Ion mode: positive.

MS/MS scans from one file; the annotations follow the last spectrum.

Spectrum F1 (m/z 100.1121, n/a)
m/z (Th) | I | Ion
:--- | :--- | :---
55.0542 | 227 | C4H7+ (loss of C2H7N)
57.0575 | 50 | 
58.0653 | 14 | 
67.0415 | 46 | 
69.0448 | 34 | 
81.0450 | 31 | 
83.0858 | 546 | C6H11+ (loss of NH3)
85.0285 | 23 | 
88.0760 | 25 | 
96.0444 | 14 | 
100.1122 | 999 | C6H14N+ precursor
Spectrum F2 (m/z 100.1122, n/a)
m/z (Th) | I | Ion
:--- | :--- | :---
55.0541 | 139 | C4H7+ (loss of C2H7N)
58.0649 | 29 | C3H8N+ (loss of C3H6)
72.0807 | 33 | C4H10N+ (loss of C2H4)
80.0497 | 16 | 
83.0856 | 250 | C6H11+ (loss of NH3)
84.0896 | 10 | 
88.0753 | 16 | 
100.1121 | 999 | C6H14N+ precursor
Spectrum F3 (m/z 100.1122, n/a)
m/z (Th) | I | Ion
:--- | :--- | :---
54.0341 | 40 | 
55.0541 | 73 | C4H7+ (loss of C2H7N)
59.0605 | 29 | 
60.0448 | 36 | 
60.0636 | 50 | 
69.0451 | 81 | 
72.0443 | 41 | 
74.0963 | 47 | C4H12N+ (loss of C2H2)
80.0362 | 33 | 
81.0448 | 52 | 
83.0859 | 304 | C6H11+ (loss of NH3)
88.0757 | 16 | 
89.0792 | 39 | 
98.0791 | 16 | 
100.1120 | 999 | C6H14N+ precursor
Spectrum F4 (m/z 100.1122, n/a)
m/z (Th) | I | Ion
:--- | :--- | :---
54.0339 | 20 | 
55.0542 | 151 | C4H7+ (loss of C2H7N)
83.0854 | 349 | C6H11+ (loss of NH3)
94.0525 | 18 | 
100.1121 | 999 | C6H14N+ precursor
Spectrum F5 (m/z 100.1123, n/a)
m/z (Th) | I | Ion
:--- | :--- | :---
53.0383 | 18 | C4H5+ (loss of C2H9N)
55.0547 | 152 | C4H7+ (loss of C2H7N)
58.0652 | 131 | C3H8N+ (loss of C3H6)
72.0808 | 59 | C4H10N+ (loss of C2H4)
83.0854 | 25 | C6H11+ (loss of NH3)
100.1119 | 999 | C6H14N+ precursor

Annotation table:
F1 (100.1121): The ion is C6H14N+. Likely class: Organonitrogen compounds. Confidence 1.00.
F2 (100.1122): Ion C6H14N+, likely [M+H]+ of C6H13N; structure open. Confidence 0.87.
Chance of each structure for C6H13N [M+H]+: 12% Cyclohexylamine, NC1CCCCC1; 4% 2,2,3,3-tetramethylaziridine, CC1(C)NC1(C)C; 84% other
F3 (100.1122): Ion C6H14N+, likely [M+H]+ of C6H13N; structure open. Confidence 0.94.
Chance of each structure for C6H13N [M+H]+: 39% Cyclohexylamine, NC1CCCCC1; 5% 1,2-dimethylcyclobutan-1-amine, CC1CCC1(C)N; 5% 3-methylpent-3-en-2-amine, CC=C(C)C(C)N; 51% other
F4 (100.1122): The ion is C6H14N+. Confidence 1.00.
F5 (100.1123): Ion C6H14N+, likely [M+H]+ of C6H13N; structure open. Likely class: Organonitrogen compounds.
Chance of each structure for C6H13N [M+H]+: 41% Cyclohexylamine, NC1CCCCC1; 18% N,N,2-trimethylcyclopropan-1-amine, CC1CC1N(C)C; 13% 2,2,3-trimethylcyclopropan-1-amine, CC1C(N)C1(C)C; 28% other
